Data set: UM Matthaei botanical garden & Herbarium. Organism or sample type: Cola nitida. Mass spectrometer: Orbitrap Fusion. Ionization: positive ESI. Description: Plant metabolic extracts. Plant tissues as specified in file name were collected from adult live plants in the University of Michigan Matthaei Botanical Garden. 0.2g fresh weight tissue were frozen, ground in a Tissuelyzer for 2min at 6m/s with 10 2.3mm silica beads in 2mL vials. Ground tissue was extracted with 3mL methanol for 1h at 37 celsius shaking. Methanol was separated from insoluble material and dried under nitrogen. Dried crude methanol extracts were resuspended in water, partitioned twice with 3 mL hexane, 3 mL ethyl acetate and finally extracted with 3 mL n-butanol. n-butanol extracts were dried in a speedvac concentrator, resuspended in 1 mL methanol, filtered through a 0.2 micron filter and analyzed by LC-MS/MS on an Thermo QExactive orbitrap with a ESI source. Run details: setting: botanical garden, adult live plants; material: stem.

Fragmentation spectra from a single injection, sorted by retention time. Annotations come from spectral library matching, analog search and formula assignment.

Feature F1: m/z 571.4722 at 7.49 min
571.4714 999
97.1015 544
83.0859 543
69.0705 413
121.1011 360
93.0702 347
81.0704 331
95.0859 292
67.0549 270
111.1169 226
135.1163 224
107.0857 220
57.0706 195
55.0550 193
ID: Ion formula C37H63O4+; adduct and structure open. Class: Glycerolipids. Estimated probability 0.99.
Peaks: 55.0550 C4H7+ | 57.0706 C4H9+ | 67.0549 C5H7+ | 69.0705 C5H9+ | 81.0704 C6H9+ | 83.0859 C6H11+ | 93.0702 C7H9+ | 95.0859 C7H11+ | 97.1015 C7H13+ | 107.0857 C8H11+ | 111.1169 C8H15+ | 121.1011 C9H13+ | 135.1163 C10H15+ | 571.4714 precursor

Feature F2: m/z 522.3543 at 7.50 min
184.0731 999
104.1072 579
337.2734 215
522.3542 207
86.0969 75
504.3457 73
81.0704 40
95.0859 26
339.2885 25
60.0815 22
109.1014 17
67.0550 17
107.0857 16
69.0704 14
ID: Fragments are those of a lysophosphatidylcholine. Mass fits LPC 18:1, C26H52NO7P, as [M+H]+.
Peaks: 81.0704 C6H9+ | 86.0969 C5H12N+ | 104.1072 C5H14NO+ | 184.0731 C5H15NO4P+ | 337.2734 C21H37O3+ | 504.3457 C26H51NO6P+ (H2O lost) | 522.3542 precursor

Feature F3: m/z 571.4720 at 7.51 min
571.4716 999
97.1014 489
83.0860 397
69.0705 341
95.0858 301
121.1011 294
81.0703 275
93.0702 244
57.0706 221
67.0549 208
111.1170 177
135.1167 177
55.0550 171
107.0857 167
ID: Ion formula C37H63O4+; adduct and structure open. Class: Glycerolipids. Estimated probability 0.99.
Peaks: 55.0550 C4H7+ | 57.0706 C4H9+ | 67.0549 C5H7+ | 69.0705 C5H9+ | 81.0703 C6H9+ | 83.0860 C6H11+ | 93.0702 C7H9+ | 95.0858 C7H11+ | 97.1014 C7H13+ | 107.0857 C8H11+ | 111.1170 C8H15+ | 121.1011 C9H13+ | 135.1167 C10H15+ | 571.4716 precursor

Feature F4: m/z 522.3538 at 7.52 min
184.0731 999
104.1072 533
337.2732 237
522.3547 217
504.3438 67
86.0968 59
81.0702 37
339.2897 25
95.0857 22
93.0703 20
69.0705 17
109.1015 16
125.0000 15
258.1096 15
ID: [M+H]+ of LPC 18:1, C26H52NO7P (rule-based lipid annotation). The chain is known only by its carbons and double bonds.
Peaks: 86.0968 C5H12N+ | 104.1072 C5H14NO+ | 184.0731 C5H15NO4P+ | 337.2732 C21H37O3+ | 504.3438 C26H51NO6P+ (H2O lost) | 522.3547 precursor

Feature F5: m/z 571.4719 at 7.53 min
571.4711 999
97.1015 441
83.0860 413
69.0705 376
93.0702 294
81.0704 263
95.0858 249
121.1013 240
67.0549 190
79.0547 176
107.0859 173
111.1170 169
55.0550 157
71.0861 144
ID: Ion formula C37H63O4+; adduct and structure open. Class: Glycerolipids. Estimated probability 0.99.
Peaks: 55.0550 C4H7+ | 67.0549 C5H7+ | 69.0705 C5H9+ | 71.0861 C5H11+ | 79.0547 C6H7+ | 81.0704 C6H9+ | 83.0860 C6H11+ | 93.0702 C7H9+ | 95.0858 C7H11+ | 97.1015 C7H13+ | 107.0859 C8H11+ | 111.1170 C8H15+ | 121.1013 C9H13+ | 571.4711 precursor

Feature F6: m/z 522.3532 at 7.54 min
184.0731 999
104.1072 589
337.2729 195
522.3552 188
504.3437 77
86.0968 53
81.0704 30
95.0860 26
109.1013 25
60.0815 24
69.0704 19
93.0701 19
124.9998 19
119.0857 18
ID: Level 3: LPC 18:1 | C26H52NO7P | [M+H]+. Double-bond position and branching are not determined.
Peaks: 86.0968 C5H12N+ | 104.1072 C5H14NO+ | 184.0731 C5H15NO4P+ | 337.2729 C21H37O3+ | 504.3437 C26H51NO6P+ (H2O lost) | 522.3552 precursor

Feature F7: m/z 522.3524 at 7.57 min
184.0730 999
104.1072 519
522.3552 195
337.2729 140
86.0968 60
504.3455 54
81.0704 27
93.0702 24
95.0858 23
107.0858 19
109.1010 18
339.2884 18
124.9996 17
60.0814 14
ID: Lipid: LPC 18:1 (C26H52NO7P, [M+H]+).
Peaks: 86.0968 C5H12N+ | 104.1072 C5H14NO+ | 184.0730 C5H15NO4P+ | 337.2729 C21H37O3+ | 504.3455 C26H51NO6P+ (H2O lost) | 522.3552 precursor

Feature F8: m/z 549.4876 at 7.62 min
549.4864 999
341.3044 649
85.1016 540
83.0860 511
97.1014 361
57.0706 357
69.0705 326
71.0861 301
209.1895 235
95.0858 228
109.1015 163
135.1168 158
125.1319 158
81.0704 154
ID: Ion formula C35H65O4+; adduct and structure open. Class: Glycerolipids. Estimated probability 0.99.
Peaks: 57.0706 C4H9+ | 69.0705 C5H9+ | 71.0861 C5H11+ | 81.0704 C6H9+ | 83.0860 C6H11+ | 85.1016 C6H13+ | 95.0858 C7H11+ | 97.1014 C7H13+ | 109.1015 C8H13+ | 125.1319 C9H17+ | 135.1168 C10H15+ | 209.1895 C14H25O+ | 341.3044 C21H41O3+ | 549.4864 precursor

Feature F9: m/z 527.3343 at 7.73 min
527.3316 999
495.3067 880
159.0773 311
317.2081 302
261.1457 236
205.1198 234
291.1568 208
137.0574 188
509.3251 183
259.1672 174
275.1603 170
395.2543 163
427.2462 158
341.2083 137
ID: Likely formula C30H48O6 ([M+Na]+, ion C30H48NaO6+). Estimated probability 0.91.
Peaks: 137.0574 C6H10NaO2+ | 159.0773 C9H12NaO+ | 205.1198 C11H18NaO2+ | 259.1672 C15H24NaO2+ | 261.1457 C14H22NaO3+ | 291.1568 C15H24NaO4+ | 317.2081 C18H30NaO3+ | 341.2083 C20H30NaO3+ | 395.2543 C24H36NaO3+ | 427.2462 C24H36NaO5+ | 495.3067 C29H44NaO5+ (CH4O lost) | 509.3251 C30H46NaO5+ (H2O lost) | 527.3316 precursor

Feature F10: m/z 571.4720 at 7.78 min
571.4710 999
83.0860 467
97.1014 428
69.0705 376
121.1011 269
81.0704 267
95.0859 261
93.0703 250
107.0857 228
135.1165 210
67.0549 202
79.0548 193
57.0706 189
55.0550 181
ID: Ion formula C37H63O4+; adduct and structure open. Class: Glycerolipids. Estimated probability 0.99.
Peaks: 55.0550 C4H7+ | 57.0706 C4H9+ | 67.0549 C5H7+ | 69.0705 C5H9+ | 79.0548 C6H7+ | 81.0704 C6H9+ | 83.0860 C6H11+ | 93.0703 C7H9+ | 95.0859 C7H11+ | 97.1014 C7H13+ | 107.0857 C8H11+ | 121.1011 C9H13+ | 135.1165 C10H15+ | 571.4710 precursor

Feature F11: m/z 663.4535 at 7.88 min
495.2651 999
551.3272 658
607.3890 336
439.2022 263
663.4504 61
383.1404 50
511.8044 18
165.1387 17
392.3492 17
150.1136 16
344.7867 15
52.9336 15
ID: [M+H]+ of Tris(2,4-di-tert-butylphenyl)phosphate (C42H63O4P); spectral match. CC(C)(C)c1ccc(OP(=O)(Oc2ccc(C(C)(C)C)cc2C(C)(C)C)Oc2ccc(C(C)(C)C)cc2C(C)(C)C)c(C(C)(C)C)c1 A positional isomer or stereoisomer could give the same spectrum. (Organic acids and derivatives / Organic phosphoric acids and derivatives).
Peaks: 383.1404 C22H24O4P+ | 439.2022 C26H32O4P+ | 495.2651 C30H40O4P+ | 551.3272 C34H48O4P+ | 607.3890 C38H56O4P+ (C4H8 lost) | 663.4504 precursor

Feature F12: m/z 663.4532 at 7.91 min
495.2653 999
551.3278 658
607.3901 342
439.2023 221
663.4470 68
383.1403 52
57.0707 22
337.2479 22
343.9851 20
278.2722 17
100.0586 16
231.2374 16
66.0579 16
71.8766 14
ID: Tris(2,4-di-tert-butylphenyl)phosphate, C42H63O4P, [M+H]+, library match (level 2). SMILES CC(C)(C)c1ccc(OP(=O)(Oc2ccc(C(C)(C)C)cc2C(C)(C)C)Oc2ccc(C(C)(C)C)cc2C(C)(C)C)c(C(C)(C)C)c1. Compound class: Organic acids and derivatives / Organic phosphoric acids and derivatives.
Peaks: 383.1403 C22H24O4P+ | 439.2023 C26H32O4P+ | 495.2653 C30H40O4P+ | 551.3278 C34H48O4P+ | 607.3901 C38H56O4P+ (C4H8 lost) | 663.4470 precursor

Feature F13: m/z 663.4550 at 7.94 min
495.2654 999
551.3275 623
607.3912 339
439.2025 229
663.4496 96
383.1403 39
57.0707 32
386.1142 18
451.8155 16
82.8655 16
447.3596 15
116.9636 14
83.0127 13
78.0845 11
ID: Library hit: Tris(2,4-di-tert-butylphenyl)phosphate; C42H63O4P; [M+H]+; CC(C)(C)c1ccc(OP(=O)(Oc2ccc(C(C)(C)C)cc2C(C)(C)C)Oc2ccc(C(C)(C)C)cc2C(C)(C)C)c(C(C)(C)C)c1. Isomers are not excluded. Compound class: Organic acids and derivatives / Organic phosphoric acids and derivatives.
Peaks: 383.1403 C22H24O4P+ | 439.2025 C26H32O4P+ | 495.2654 C30H40O4P+ | 551.3275 C34H48O4P+ | 607.3912 C38H56O4P+ (C4H8 lost) | 663.4496 precursor

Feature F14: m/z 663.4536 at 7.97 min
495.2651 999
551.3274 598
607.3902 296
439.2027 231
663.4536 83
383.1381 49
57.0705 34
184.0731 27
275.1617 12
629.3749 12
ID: Neutral formula C42H63O4P ([M+H]+); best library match Tris(2,4-di-tert-butylphenyl)phosphate, SMILES CC(C)(C)c1ccc(OP(=O)(Oc2ccc(C(C)(C)C)cc2C(C)(C)C)Oc2ccc(C(C)(C)C)cc2C(C)(C)C)c(C(C)(C)C)c1. Class: Organic phosphoric acids and derivatives.
Peaks: 439.2027 C26H32O4P+ | 495.2651 C30H40O4P+ | 551.3274 C34H48O4P+ | 607.3902 C38H56O4P+ (C4H8 lost) | 663.4536 precursor

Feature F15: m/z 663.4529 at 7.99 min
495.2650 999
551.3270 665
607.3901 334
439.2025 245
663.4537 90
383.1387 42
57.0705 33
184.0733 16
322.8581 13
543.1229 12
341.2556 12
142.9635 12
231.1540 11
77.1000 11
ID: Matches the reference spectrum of Tris(2,4-di-tert-butylphenyl)phosphate. Formula C42H63O4P, ion [M+H]+, structure CC(C)(C)c1ccc(OP(=O)(Oc2ccc(C(C)(C)C)cc2C(C)(C)C)Oc2ccc(C(C)(C)C)cc2C(C)(C)C)c(C(C)(C)C)c1. Regioisomers cannot be ruled out by MS2. Class: Organic acids and derivatives > Organic phosphoric acids and derivatives.
Peaks: 439.2025 C26H32O4P+ | 495.2650 C30H40O4P+ | 551.3270 C34H48O4P+ | 607.3901 C38H56O4P+ (C4H8 lost) | 663.4537 precursor

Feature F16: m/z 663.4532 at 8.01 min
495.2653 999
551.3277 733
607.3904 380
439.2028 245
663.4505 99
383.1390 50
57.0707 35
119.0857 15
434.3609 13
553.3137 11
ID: Putatively Tris(2,4-di-tert-butylphenyl)phosphate (C42H63O4P, [M+H]+): CC(C)(C)c1ccc(OP(=O)(Oc2ccc(C(C)(C)C)cc2C(C)(C)C)Oc2ccc(C(C)(C)C)cc2C(C)(C)C)c(C(C)(C)C)c1. Compound class: Organic acids and derivatives > Organic phosphoric acids and derivatives.
Peaks: 439.2028 C26H32O4P+ | 495.2653 C30H40O4P+ | 551.3277 C34H48O4P+ | 607.3904 C38H56O4P+ (C4H8 lost) | 663.4505 precursor

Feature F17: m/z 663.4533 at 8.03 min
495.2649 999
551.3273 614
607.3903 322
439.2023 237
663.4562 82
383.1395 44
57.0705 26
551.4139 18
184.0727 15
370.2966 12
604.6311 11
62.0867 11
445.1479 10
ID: [M+H]+ of Tris(2,4-di-tert-butylphenyl)phosphate (C42H63O4P); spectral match. CC(C)(C)c1ccc(OP(=O)(Oc2ccc(C(C)(C)C)cc2C(C)(C)C)Oc2ccc(C(C)(C)C)cc2C(C)(C)C)c(C(C)(C)C)c1 A positional isomer or stereoisomer could give the same spectrum. (Organic phosphoric acids and derivatives).
Peaks: 383.1395 C22H24O4P+ | 439.2023 C26H32O4P+ | 495.2649 C30H40O4P+ | 551.3273 C34H48O4P+ | 607.3903 C38H56O4P+ (C4H8 lost) | 663.4562 precursor

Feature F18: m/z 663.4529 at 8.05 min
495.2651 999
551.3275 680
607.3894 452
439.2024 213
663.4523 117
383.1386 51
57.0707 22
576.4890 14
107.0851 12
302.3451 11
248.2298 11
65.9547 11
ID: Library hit: Tris(2,4-di-tert-butylphenyl)phosphate; C42H63O4P; [M+H]+; CC(C)(C)c1ccc(OP(=O)(Oc2ccc(C(C)(C)C)cc2C(C)(C)C)Oc2ccc(C(C)(C)C)cc2C(C)(C)C)c(C(C)(C)C)c1. (Organic acids and derivatives > Organic phosphoric acids and derivatives).
Peaks: 439.2024 C26H32O4P+ | 495.2651 C30H40O4P+ | 551.3275 C34H48O4P+ | 607.3894 C38H56O4P+ (C4H8 lost) | 663.4523 precursor

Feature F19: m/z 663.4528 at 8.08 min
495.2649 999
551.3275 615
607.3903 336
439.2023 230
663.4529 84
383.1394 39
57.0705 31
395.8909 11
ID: C42H63O4P, seen as [M+H]+. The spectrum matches Tris(2,4-di-tert-butylphenyl)phosphate, CC(C)(C)c1ccc(OP(=O)(Oc2ccc(C(C)(C)C)cc2C(C)(C)C)Oc2ccc(C(C)(C)C)cc2C(C)(C)C)c(C(C)(C)C)c1 (MSI level 2). No standard was run, so an isomer is possible. Class: Organic phosphoric acids and derivatives.
Peaks: 383.1394 C22H24O4P+ | 439.2023 C26H32O4P+ | 495.2649 C30H40O4P+ | 551.3275 C34H48O4P+ | 607.3903 C38H56O4P+ (C4H8 lost) | 663.4529 precursor

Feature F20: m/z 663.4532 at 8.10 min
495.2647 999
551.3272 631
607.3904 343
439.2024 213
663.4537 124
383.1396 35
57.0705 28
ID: [M+H]+, C42H63O4P, CC(C)(C)c1ccc(OP(=O)(Oc2ccc(C(C)(C)C)cc2C(C)(C)C)Oc2ccc(C(C)(C)C)cc2C(C)(C)C)c(C(C)(C)C)c1, Tris(2,4-di-tert-butylphenyl)phosphate [level 2]. Class: Organic acids and derivatives / Organic phosphoric acids and derivatives.
Peaks: 383.1396 C22H24O4P+ | 439.2024 C26H32O4P+ | 495.2647 C30H40O4P+ | 551.3272 C34H48O4P+ | 607.3904 C38H56O4P+ (C4H8 lost) | 663.4537 precursor

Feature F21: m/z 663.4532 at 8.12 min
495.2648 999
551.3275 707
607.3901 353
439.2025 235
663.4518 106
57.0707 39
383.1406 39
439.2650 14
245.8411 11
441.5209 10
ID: Putatively Tris(2,4-di-tert-butylphenyl)phosphate (C42H63O4P, [M+H]+): CC(C)(C)c1ccc(OP(=O)(Oc2ccc(C(C)(C)C)cc2C(C)(C)C)Oc2ccc(C(C)(C)C)cc2C(C)(C)C)c(C(C)(C)C)c1. Belongs to Organic phosphoric acids and derivatives.
Peaks: 383.1406 C22H24O4P+ | 439.2025 C26H32O4P+ | 495.2648 C30H40O4P+ | 551.3275 C34H48O4P+ | 607.3901 C38H56O4P+ (C4H8 lost) | 663.4518 precursor

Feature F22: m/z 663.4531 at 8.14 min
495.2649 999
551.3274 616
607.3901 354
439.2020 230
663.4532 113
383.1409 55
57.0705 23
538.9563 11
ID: C42H63O4P, seen as [M+H]+. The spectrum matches Tris(2,4-di-tert-butylphenyl)phosphate, CC(C)(C)c1cc(C(C)(C)C)ccc1OP(=O)(Oc1ccc(C(C)(C)C)cc1C(C)(C)C)Oc1ccc(C(C)(C)C)cc1C(C)(C)C (MSI level 2). Isomers are not excluded. Class: Organic acids and derivatives / Organic phosphoric acids and derivatives.
Peaks: 383.1409 C22H24O4P+ | 439.2020 C26H32O4P+ | 495.2649 C30H40O4P+ | 551.3274 C34H48O4P+ | 607.3901 C38H56O4P+ (C4H8 lost) | 663.4532 precursor

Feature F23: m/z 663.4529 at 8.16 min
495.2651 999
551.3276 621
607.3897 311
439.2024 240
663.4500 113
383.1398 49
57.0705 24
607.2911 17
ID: Neutral formula C42H63O4P ([M+H]+); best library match Tris(2,4-di-tert-butylphenyl)phosphate, SMILES c1(C(C)(C)C)cc(C(C)(C)C)ccc1OP(=O)(Oc1ccc(C(C)(C)C)cc1C(C)(C)C)Oc1ccc(C(C)(C)C)cc1C(C)(C)C. No standard was run, so an isomer is possible. Compound class: Organic phosphoric acids and derivatives.
Peaks: 383.1398 C22H24O4P+ | 439.2024 C26H32O4P+ | 495.2651 C30H40O4P+ | 551.3276 C34H48O4P+ | 607.3897 C38H56O4P+ (C4H8 lost) | 663.4500 precursor

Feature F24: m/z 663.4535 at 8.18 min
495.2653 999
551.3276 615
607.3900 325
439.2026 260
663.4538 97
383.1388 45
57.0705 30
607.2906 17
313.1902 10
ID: [M+H]+ of Tris(2,4-di-tert-butylphenyl)phosphate (C42H63O4P); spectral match. CC(C)(C)c1ccc(OP(=O)(Oc2ccc(C(C)(C)C)cc2C(C)(C)C)Oc2ccc(C(C)(C)C)cc2C(C)(C)C)c(C(C)(C)C)c1. (Organic acids and derivatives > Organic phosphoric acids and derivatives).
Peaks: 439.2026 C26H32O4P+ | 495.2653 C30H40O4P+ | 551.3276 C34H48O4P+ | 607.3900 C38H56O4P+ (C4H8 lost) | 663.4538 precursor

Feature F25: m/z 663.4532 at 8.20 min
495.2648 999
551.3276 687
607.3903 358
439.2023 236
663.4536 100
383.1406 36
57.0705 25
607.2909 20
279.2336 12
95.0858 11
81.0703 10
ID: Tris(2,4-di-tert-butylphenyl)phosphate, C42H63O4P, [M+H]+, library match (level 2). SMILES CC(C)(C)c1ccc(OP(=O)(Oc2ccc(C(C)(C)C)cc2C(C)(C)C)Oc2ccc(C(C)(C)C)cc2C(C)(C)C)c(C(C)(C)C)c1 No standard was run, so an isomer is possible. Class: Organic acids and derivatives > Organic phosphoric acids and derivatives.
Peaks: 383.1406 C22H24O4P+ | 439.2023 C26H32O4P+ | 495.2648 C30H40O4P+ | 551.3276 C34H48O4P+ | 607.3903 C38H56O4P+ (C4H8 lost) | 663.4536 precursor

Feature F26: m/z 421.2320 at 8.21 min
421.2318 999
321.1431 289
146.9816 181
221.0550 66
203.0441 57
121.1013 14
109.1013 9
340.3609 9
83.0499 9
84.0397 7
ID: Likely formula C18H39O7P ([M+Na]+, ion C18H39NaO7P+). Class: Organic phosphoric acids and derivatives. Estimated probability 1.00.
Peaks: 121.1013 C9H13+ | 146.9816 C2H5NaO4P+ | 203.0441 C6H13NaO4P+ | 221.0550 C6H15NaO5P+ | 321.1431 C12H27NaO6P+ | 421.2318 precursor
Structure candidates for C18H39O7P [M+Na]+, most likely first: Tri(butoxyethyl)phosphate, CCCCOCCOP(=O)(OCCOCCCC)OCCOCCCC, p=0.17 | none of these, p=0.83

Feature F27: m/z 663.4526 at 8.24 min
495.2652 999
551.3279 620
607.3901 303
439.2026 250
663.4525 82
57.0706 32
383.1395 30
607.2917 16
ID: Tris(2,4-di-tert-butylphenyl)phosphate, C42H63O4P, [M+H]+, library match (level 2). SMILES CC(C)(C)c1ccc(OP(=O)(Oc2ccc(C(C)(C)C)cc2C(C)(C)C)Oc2ccc(C(C)(C)C)cc2C(C)(C)C)c(C(C)(C)C)c1 Regioisomers cannot be ruled out by MS2. Class: Organic phosphoric acids and derivatives.
Peaks: 383.1395 C22H24O4P+ | 439.2026 C26H32O4P+ | 495.2652 C30H40O4P+ | 551.3279 C34H48O4P+ | 607.3901 C38H56O4P+ (C4H8 lost) | 663.4525 precursor

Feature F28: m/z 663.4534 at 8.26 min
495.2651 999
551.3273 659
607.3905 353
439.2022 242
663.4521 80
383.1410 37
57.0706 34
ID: Level 2: Tris(2,4-di-tert-butylphenyl)phosphate | C42H63O4P | [M+H]+ | CC(C)(C)c1ccc(OP(=O)(Oc2ccc(C(C)(C)C)cc2C(C)(C)C)Oc2ccc(C(C)(C)C)cc2C(C)(C)C)c(C(C)(C)C)c1 A positional isomer or stereoisomer could give the same spectrum. Compound class: Organic acids and derivatives > Organic phosphoric acids and derivatives.
Peaks: 383.1410 C22H24O4P+ | 439.2022 C26H32O4P+ | 495.2651 C30H40O4P+ | 551.3273 C34H48O4P+ | 607.3905 C38H56O4P+ (C4H8 lost) | 663.4521 precursor

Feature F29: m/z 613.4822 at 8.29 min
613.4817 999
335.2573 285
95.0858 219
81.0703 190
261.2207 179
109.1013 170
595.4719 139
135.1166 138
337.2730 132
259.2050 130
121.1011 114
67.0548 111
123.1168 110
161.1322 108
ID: Ion formula C39H65O5+; adduct and structure open. Class: Glycerolipids. Estimated probability 1.00.
Peaks: 67.0548 C5H7+ | 81.0703 C6H9+ | 95.0858 C7H11+ | 109.1013 C8H13+ | 121.1011 C9H13+ | 123.1168 C9H15+ | 135.1166 C10H15+ | 161.1322 C12H17+ | 259.2050 C18H27O+ | 261.2207 C18H29O+ | 335.2573 C21H35O3+ | 337.2730 C21H37O3+ | 595.4719 C39H63O4+ (H2O lost) | 613.4817 precursor

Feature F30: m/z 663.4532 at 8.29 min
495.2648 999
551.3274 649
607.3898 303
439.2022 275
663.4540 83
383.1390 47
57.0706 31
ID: [M+H]+, C42H63O4P, CC(C)(C)c1ccc(OP(=O)(Oc2ccc(C(C)(C)C)cc2C(C)(C)C)Oc2ccc(C(C)(C)C)cc2C(C)(C)C)c(C(C)(C)C)c1, Tris(2,4-di-tert-butylphenyl)phosphate [level 2]. Compound class: Organic acids and derivatives > Organic phosphoric acids and derivatives.
Peaks: 383.1390 C22H24O4P+ | 439.2022 C26H32O4P+ | 495.2648 C30H40O4P+ | 551.3274 C34H48O4P+ | 607.3898 C38H56O4P+ (C4H8 lost) | 663.4540 precursor
